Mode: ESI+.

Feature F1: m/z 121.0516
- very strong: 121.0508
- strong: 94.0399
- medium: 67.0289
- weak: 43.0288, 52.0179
C5H4N4, seen as [M+H]+. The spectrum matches Purine, c1ncc2nc[nH]c2n1 (MSI level 2). Class: Imidazopyrimidines. Eluted at 192 s.
Peaks:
- m/z 52.0179 C3H2N+
- m/z 67.0289 C3H3N2+
- m/z 94.0399 C4H4N3+
- m/z 121.0508 precursor

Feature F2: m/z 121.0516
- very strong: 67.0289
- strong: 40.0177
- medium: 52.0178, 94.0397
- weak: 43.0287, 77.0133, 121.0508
Level 2: Purine | C5H4N4 | [M+H]+ | c1ncc2nc[nH]c2n1. Class: Imidazopyrimidines. Eluted at 193 s.
Peaks:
- m/z 40.0177 C2H2N+
- m/z 52.0178 C3H2N+
- m/z 67.0289 C3H3N2+
- m/z 94.0397 C4H4N3+
- m/z 121.0508 precursor

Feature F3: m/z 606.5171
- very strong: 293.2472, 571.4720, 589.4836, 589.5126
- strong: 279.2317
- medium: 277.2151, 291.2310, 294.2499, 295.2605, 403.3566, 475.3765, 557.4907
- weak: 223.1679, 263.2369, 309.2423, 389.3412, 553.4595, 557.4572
No annotation. Eluted at 200 s.

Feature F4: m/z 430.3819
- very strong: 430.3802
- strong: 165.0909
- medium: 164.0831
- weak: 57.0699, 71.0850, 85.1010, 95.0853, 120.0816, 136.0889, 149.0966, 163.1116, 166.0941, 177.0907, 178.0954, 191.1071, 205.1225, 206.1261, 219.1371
Unknown. Eluted at 204 s.

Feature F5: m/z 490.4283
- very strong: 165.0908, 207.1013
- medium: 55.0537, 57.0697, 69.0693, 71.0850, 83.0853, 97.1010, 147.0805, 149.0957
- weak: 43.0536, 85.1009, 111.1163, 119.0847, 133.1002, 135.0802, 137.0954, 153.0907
C31H52O3, seen as [M+NH4]+. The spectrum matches alpha-TOCHOPHERYL ACETATE, CC(=O)Oc1c(C)c(C)c2c(c1C)CCC(C)(CCCC(C)CCCC(C)CCCC(C)C)O2 (MSI level 2). Chain isomers are possible. (Lipids and lipid-like molecules / Prenol lipids). Eluted at 207 s.
Peaks:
- m/z 55.0537 C4H7+
- m/z 57.0697 C4H9+
- m/z 69.0693 C5H9+
- m/z 71.0850 C5H11+
- m/z 83.0853 C6H11+
- m/z 85.1009 C6H13+
- m/z 97.1010 C7H13+
- m/z 111.1163 C8H15+
- m/z 119.0847 C9H11+
- m/z 135.0802 C9H11O+
- m/z 137.0954 C9H13O+
- m/z 147.0805 C10H11O+
- m/z 149.0957 C10H13O+
- m/z 153.0907 C9H13O2+
- m/z 165.0908 C10H13O2+
- m/z 207.1013 C12H15O3+

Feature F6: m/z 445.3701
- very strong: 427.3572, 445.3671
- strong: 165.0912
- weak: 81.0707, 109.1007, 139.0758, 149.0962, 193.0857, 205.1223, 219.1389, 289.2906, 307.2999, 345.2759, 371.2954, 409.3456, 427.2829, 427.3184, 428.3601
The ion is C29H49O3+. Likely class: Prenol lipids. Eluted at 212 s.
Peaks:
- m/z 109.1007 C8H13+
- m/z 139.0758 C8H11O2+
- m/z 149.0962 C10H13O+
- m/z 165.0912 C10H13O2+
- m/z 205.1223 C13H17O2+
- m/z 307.2999 C21H39O+
- m/z 409.3456 C29H45O+
- m/z 427.3572 C29H47O2+
- m/z 445.3671 precursor
Ranked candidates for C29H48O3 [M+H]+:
- Cc1c(C)c2c(c(C)c1O)CCC(C)(CCCC(C)CCCC(C)CCCC(C)C=O)O2 (in silico): 9%
- CC(C)=CCCC(C)CCCC(C)CCCC(C)(O)CCC1=C(C)C(=O)C(C)=C(C)C1=O: 3%
- not listed: 88%

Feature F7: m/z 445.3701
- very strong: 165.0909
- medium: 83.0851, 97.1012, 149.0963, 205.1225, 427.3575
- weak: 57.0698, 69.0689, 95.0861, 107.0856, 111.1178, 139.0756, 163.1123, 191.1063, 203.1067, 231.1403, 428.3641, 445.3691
The ion is C29H49O3+. Likely class: Prenol lipids. Eluted at 212 s.
Peaks:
- m/z 57.0698 C4H9+
- m/z 69.0689 C5H9+
- m/z 83.0851 C6H11+
- m/z 95.0861 C7H11+
- m/z 97.1012 C7H13+
- m/z 107.0856 C8H11+
- m/z 139.0756 C8H11O2+
- m/z 149.0963 C10H13O+
- m/z 163.1123 C11H15O+
- m/z 165.0909 C10H13O2+
- m/z 191.1063 C12H15O2+
- m/z 203.1067 C13H15O2+
- m/z 205.1225 C13H17O2+
- m/z 427.3575 C29H47O2+
- m/z 445.3691 precursor

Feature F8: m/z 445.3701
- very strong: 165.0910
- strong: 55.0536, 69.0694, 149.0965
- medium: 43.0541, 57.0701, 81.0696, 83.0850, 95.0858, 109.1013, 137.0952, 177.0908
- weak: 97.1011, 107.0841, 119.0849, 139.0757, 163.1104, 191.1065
The ion is C29H49O3+. Likely class: Prenol lipids. Eluted at 213 s.
Peaks:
- m/z 43.0541 C3H7+
- m/z 55.0536 C4H7+
- m/z 57.0701 C4H9+
- m/z 69.0694 C5H9+
- m/z 81.0696 C6H9+
- m/z 83.0850 C6H11+
- m/z 95.0858 C7H11+
- m/z 97.1011 C7H13+
- m/z 109.1013 C8H13+
- m/z 119.0849 C9H11+
- m/z 137.0952 C9H13O+
- m/z 139.0757 C8H11O2+
- m/z 149.0965 C10H13O+
- m/z 165.0910 C10H13O2+
- m/z 177.0908 C11H13O2+
- m/z 191.1065 C12H15O2+

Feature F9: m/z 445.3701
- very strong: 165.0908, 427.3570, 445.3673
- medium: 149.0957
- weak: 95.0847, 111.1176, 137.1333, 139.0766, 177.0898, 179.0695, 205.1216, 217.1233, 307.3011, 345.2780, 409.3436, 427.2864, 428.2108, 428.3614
The ion is C29H49O3+. Likely class: Prenol lipids. Eluted at 215 s.
Peaks:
- m/z 111.1176 C8H15+
- m/z 149.0957 C10H13O+
- m/z 165.0908 C10H13O2+
- m/z 205.1216 C13H17O2+
- m/z 427.3570 C29H47O2+
- m/z 445.3673 precursor
Ranked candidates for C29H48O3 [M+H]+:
- Cc1c(C)c2c(c(C)c1O)CCC(C)(CCCC(C)CCCC(C)CCCC(C)C=O)O2 (in silico): 9%
- CC(C)=CCCC(C)CCCC(C)CCCC(C)(O)CCC1=C(C)C(=O)C(C)=C(C)C1=O: 3%
- not listed: 88%

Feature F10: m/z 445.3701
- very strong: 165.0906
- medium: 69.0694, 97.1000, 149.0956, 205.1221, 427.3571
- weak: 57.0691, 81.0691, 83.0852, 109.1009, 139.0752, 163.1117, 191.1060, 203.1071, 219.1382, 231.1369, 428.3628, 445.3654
The ion is C29H49O3+. Likely class: Prenol lipids. Eluted at 216 s.
Peaks:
- m/z 57.0691 C4H9+
- m/z 69.0694 C5H9+
- m/z 81.0691 C6H9+
- m/z 83.0852 C6H11+
- m/z 109.1009 C8H13+
- m/z 139.0752 C8H11O2+
- m/z 149.0956 C10H13O+
- m/z 163.1117 C11H15O+
- m/z 165.0906 C10H13O2+
- m/z 191.1060 C12H15O2+
- m/z 203.1071 C13H15O2+
- m/z 205.1221 C13H17O2+
- m/z 219.1382 C14H19O2+
- m/z 231.1369 C15H19O2+
- m/z 427.3571 C29H47O2+
- m/z 445.3654 precursor

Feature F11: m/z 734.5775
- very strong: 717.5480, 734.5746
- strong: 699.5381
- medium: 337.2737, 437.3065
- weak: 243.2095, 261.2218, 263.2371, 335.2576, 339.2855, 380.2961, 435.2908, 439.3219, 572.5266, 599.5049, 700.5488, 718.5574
Not annotated. Eluted at 218 s.

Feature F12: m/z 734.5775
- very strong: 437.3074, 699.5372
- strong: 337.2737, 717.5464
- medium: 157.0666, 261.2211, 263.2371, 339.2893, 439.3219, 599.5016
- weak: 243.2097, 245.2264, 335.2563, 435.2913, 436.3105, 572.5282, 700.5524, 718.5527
Unknown. Eluted at 219 s.

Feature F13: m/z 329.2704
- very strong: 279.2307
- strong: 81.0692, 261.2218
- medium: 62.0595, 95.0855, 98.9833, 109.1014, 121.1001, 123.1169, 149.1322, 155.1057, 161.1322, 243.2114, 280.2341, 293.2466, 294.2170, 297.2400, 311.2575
The ion is C19H37O4+. Eluted at 220 s.
Peaks:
- m/z 81.0692 C6H9+
- m/z 95.0855 C7H11+
- m/z 109.1014 C8H13+
- m/z 121.1001 C9H13+
- m/z 123.1169 C9H15+
- m/z 149.1322 C11H17+
- m/z 155.1057 C9H15O2+
- m/z 161.1322 C12H17+
- m/z 261.2218 C18H29O+
- m/z 279.2307 C18H31O2+
- m/z 293.2466 C19H33O2+
- m/z 311.2575 C19H35O3+

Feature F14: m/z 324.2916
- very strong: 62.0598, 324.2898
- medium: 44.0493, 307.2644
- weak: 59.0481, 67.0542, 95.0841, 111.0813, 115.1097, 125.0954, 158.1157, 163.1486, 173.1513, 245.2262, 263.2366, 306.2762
Lipid: NAE 18:2 (C20H37NO2, [M+H]+). Eluted at 222 s.
Peaks:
- m/z 44.0493 C2H6N+
- m/z 62.0598 C2H8NO+
- m/z 245.2262 C18H29+
- m/z 324.2898 precursor

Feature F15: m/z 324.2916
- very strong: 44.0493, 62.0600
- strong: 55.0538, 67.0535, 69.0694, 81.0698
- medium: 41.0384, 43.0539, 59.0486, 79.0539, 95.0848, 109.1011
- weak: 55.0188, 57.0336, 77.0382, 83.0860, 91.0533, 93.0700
N-acylethanolamine; NAE 18:2; C20H37NO2; [M+H]+. The chain is known only by its carbons and double bonds. Eluted at 223 s.
Peaks:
- m/z 41.0384 C3H5+
- m/z 43.0539 C3H7+
- m/z 44.0493 C2H6N+
- m/z 55.0538 C4H7+
- m/z 57.0336 C3H5O+
- m/z 59.0486 C3H7O+
- m/z 62.0600 C2H8NO+
- m/z 67.0535 C5H7+
- m/z 69.0694 C5H9+
- m/z 77.0382 C6H5+
- m/z 79.0539 C6H7+
- m/z 81.0698 C6H9+
- m/z 83.0860 C6H11+
- m/z 91.0533 C7H7+
- m/z 93.0700 C7H9+
- m/z 95.0848 C7H11+
- m/z 109.1011 C8H13+

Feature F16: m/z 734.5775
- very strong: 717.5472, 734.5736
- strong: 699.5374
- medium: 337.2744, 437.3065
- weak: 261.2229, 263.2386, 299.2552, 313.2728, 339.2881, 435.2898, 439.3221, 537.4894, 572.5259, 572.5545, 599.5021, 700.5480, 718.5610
Unassigned. Eluted at 223 s.

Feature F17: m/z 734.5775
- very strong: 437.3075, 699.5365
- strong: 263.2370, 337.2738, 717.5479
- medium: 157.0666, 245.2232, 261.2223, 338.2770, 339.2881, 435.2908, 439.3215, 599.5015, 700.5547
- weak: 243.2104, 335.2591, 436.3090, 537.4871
Unknown. Eluted at 224 s.

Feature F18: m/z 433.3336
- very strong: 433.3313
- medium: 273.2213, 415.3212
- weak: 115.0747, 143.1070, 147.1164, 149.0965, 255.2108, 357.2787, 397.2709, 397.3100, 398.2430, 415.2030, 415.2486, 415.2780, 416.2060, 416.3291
The ion is C27H45O4+. Eluted at 225 s.
Peaks:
- m/z 143.1070 C8H15O2+
- m/z 255.2108 C19H27+
- m/z 273.2213 C19H29O+
- m/z 357.2787 C24H37O2+
- m/z 415.3212 C27H43O3+
- m/z 433.3313 precursor

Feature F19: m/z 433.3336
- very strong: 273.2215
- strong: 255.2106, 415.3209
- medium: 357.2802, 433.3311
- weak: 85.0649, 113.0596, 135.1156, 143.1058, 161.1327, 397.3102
The ion is C27H45O4+. Eluted at 226 s.
Peaks:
- m/z 255.2106 C19H27+
- m/z 273.2215 C19H29O+
- m/z 397.3102 C27H41O2+
- m/z 415.3209 C27H43O3+
- m/z 433.3311 precursor

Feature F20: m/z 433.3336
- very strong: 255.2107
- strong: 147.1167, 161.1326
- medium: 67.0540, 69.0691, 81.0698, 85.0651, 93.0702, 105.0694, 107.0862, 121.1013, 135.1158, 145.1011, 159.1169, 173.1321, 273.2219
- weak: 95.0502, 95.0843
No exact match. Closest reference: Tigogenin, CC1CCC2(OC1)OC1CC3C4CCC5CC(O)CCC5(C)C4CCC3(C)C1C2C ([M+H]+ 417.3363), shifted by +15.9949 (+O). 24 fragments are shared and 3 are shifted. Formula C27H44O4, [M+H]+. Most simply an extra oxygen (hydroxylated or oxidized form), position undetermined. The scaffold is a hypothesis. Eluted at 226 s.
Peaks:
- m/z 67.0540 C5H7+
- m/z 69.0691 C5H9+
- m/z 81.0698 C6H9+
- m/z 85.0651 C5H9O+
- m/z 93.0702 C7H9+
- m/z 105.0694 C8H9+
- m/z 107.0862 C8H11+
- m/z 121.1013 C9H13+
- m/z 135.1158 C10H15+
- m/z 145.1011 C11H13+
- m/z 147.1167 C11H15+
- m/z 159.1169 C12H15+
- m/z 161.1326 C12H17+
- m/z 173.1321 C13H17+
- m/z 255.2107 C19H27+
- m/z 273.2219 C19H29O+

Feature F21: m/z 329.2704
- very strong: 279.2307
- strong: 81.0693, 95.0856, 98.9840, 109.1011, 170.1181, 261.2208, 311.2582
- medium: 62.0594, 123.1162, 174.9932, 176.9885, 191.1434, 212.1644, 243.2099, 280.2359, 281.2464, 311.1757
The ion is C19H37O4+. Likely class: Fatty Acyls. Eluted at 227 s.
Peaks:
- m/z 81.0693 C6H9+
- m/z 95.0856 C7H11+
- m/z 109.1011 C8H13+
- m/z 123.1162 C9H15+
- m/z 243.2099 C18H27+
- m/z 261.2208 C18H29O+
- m/z 279.2307 C18H31O2+
- m/z 281.2464 C18H33O2+
- m/z 311.2582 C19H35O3+
Ranked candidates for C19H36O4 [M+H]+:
- CCCCCC1OC1CCC(O)CCCCCCCC(=O)OC: 10%
- methyl 8-[5-(1-hydroxyhexyl)oxolan-2-yl]octanoate, CCCCCC(O)C1CCC(CCCCCCCC(=O)OC)O1: 7%
- methyl 9-hydroxy-12-oxooctadecanoate, CCCCCCC(=O)CCC(O)CCCCCCCC(=O)OC: 4%
- not listed: 79%

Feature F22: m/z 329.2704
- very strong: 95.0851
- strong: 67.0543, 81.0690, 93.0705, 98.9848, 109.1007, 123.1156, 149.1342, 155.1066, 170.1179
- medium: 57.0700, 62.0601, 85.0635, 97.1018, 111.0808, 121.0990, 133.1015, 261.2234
The ion is C19H37O4+. Eluted at 227 s.
Peaks:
- m/z 57.0700 C4H9+
- m/z 67.0543 C5H7+
- m/z 81.0690 C6H9+
- m/z 93.0705 C7H9+
- m/z 95.0851 C7H11+
- m/z 97.1018 C7H13+
- m/z 109.1007 C8H13+
- m/z 111.0808 C7H11O+
- m/z 133.1015 C10H13+
- m/z 155.1066 C9H15O2+

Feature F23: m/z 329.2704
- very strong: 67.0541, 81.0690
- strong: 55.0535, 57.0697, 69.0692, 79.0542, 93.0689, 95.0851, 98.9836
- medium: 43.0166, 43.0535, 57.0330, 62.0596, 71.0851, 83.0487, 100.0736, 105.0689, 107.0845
Likely formula C19H36O4 ([M+H]+, ion C19H37O4+). Likely class: Fatty Acyls. Eluted at 228 s.
Peaks:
- m/z 43.0535 C3H7+
- m/z 55.0535 C4H7+
- m/z 57.0330 C3H5O+
- m/z 57.0697 C4H9+
- m/z 67.0541 C5H7+
- m/z 69.0692 C5H9+
- m/z 71.0851 C5H11+
- m/z 79.0542 C6H7+
- m/z 81.0690 C6H9+
- m/z 83.0487 C5H7O+
- m/z 93.0689 C7H9+
- m/z 95.0851 C7H11+
- m/z 105.0689 C8H9+
- m/z 107.0845 C8H11+

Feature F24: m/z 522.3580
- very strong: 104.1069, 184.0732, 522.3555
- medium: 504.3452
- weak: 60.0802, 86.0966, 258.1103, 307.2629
Level 3: LPC 18:1 | C26H52NO7P | [M+H]+. The chain is known only by its carbons and double bonds. Eluted at 229 s.
Peaks:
- m/z 86.0966 C5H12N+
- m/z 104.1069 C5H14NO+
- m/z 184.0732 C5H15NO4P+
- m/z 504.3452 C26H51NO6P+
- m/z 522.3555 precursor

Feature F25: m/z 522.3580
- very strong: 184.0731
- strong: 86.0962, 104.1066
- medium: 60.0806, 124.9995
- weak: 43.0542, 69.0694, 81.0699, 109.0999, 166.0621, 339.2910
[M+H]+ of LPC 18:1, C26H52NO7P (rule-based lipid annotation). Eluted at 229 s.
Peaks:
- m/z 60.0806 C3H10N+
- m/z 86.0962 C5H12N+
- m/z 104.1066 C5H14NO+
- m/z 124.9995 C2H6O4P+
- m/z 184.0731 C5H15NO4P+

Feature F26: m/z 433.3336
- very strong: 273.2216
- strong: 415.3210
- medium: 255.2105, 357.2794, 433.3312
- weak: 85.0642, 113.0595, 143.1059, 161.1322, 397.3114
The ion is C27H45O4+. Eluted at 230 s.
Peaks:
- m/z 85.0642 C5H9O+
- m/z 113.0595 C6H9O2+
- m/z 255.2105 C19H27+
- m/z 273.2216 C19H29O+
- m/z 357.2794 C24H37O2+
- m/z 415.3210 C27H43O3+
- m/z 433.3312 precursor

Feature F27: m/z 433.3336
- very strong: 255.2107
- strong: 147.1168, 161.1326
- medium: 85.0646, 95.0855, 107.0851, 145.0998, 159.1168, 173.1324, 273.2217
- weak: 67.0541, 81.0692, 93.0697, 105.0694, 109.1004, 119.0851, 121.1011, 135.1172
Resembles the [M+H]+ spectrum of Tigogenin (CC1CCC2(OC1)OC1CC3C4CCC5CC(O)CCC5(C)C4CCC3(C)C1C2C, m/z 417.3363); the precursor differs by +O. 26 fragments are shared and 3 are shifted. Ion C27H45O4+, neutral C27H44O4. Suggests an extra oxygen (hydroxylated or oxidized form). The scaffold is a hypothesis. Eluted at 231 s.
Peaks:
- m/z 67.0541 C5H7+
- m/z 81.0692 C6H9+
- m/z 85.0646 C5H9O+
- m/z 93.0697 C7H9+
- m/z 95.0855 C7H11+
- m/z 105.0694 C8H9+
- m/z 107.0851 C8H11+
- m/z 109.1004 C8H13+
- m/z 119.0851 C9H11+
- m/z 121.1011 C9H13+
- m/z 135.1172 C10H15+
- m/z 147.1168 C11H15+
- m/z 159.1168 C12H15+
- m/z 161.1326 C12H17+
- m/z 173.1324 C13H17+
- m/z 255.2107 C19H27+
- m/z 273.2217 C19H29O+

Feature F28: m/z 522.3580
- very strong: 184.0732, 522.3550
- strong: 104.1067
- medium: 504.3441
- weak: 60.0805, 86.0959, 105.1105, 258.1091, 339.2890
Level 3: LPC 18:1 | C26H52NO7P | [M+H]+. Eluted at 232 s.
Peaks:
- m/z 104.1067 C5H14NO+
- m/z 184.0732 C5H15NO4P+
- m/z 504.3441 C26H51NO6P+
- m/z 522.3550 precursor

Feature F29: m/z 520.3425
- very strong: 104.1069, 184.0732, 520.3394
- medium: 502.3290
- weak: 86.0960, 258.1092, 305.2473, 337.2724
LPC 18:2, C26H50NO7P, [M+H]+; lysophosphatidylcholine by its class-specific fragments. Eluted at 234 s.
Peaks:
- m/z 86.0960 C5H12N+
- m/z 104.1069 C5H14NO+
- m/z 184.0732 C5H15NO4P+
- m/z 502.3290 C26H49NO6P+
- m/z 520.3394 precursor

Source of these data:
Organism: Mus musculus
Instrument: Agilent 6545 series quadrupole
Material: feces
Mouse group: B
Strain: C57BL/6
Time: day 5
Title: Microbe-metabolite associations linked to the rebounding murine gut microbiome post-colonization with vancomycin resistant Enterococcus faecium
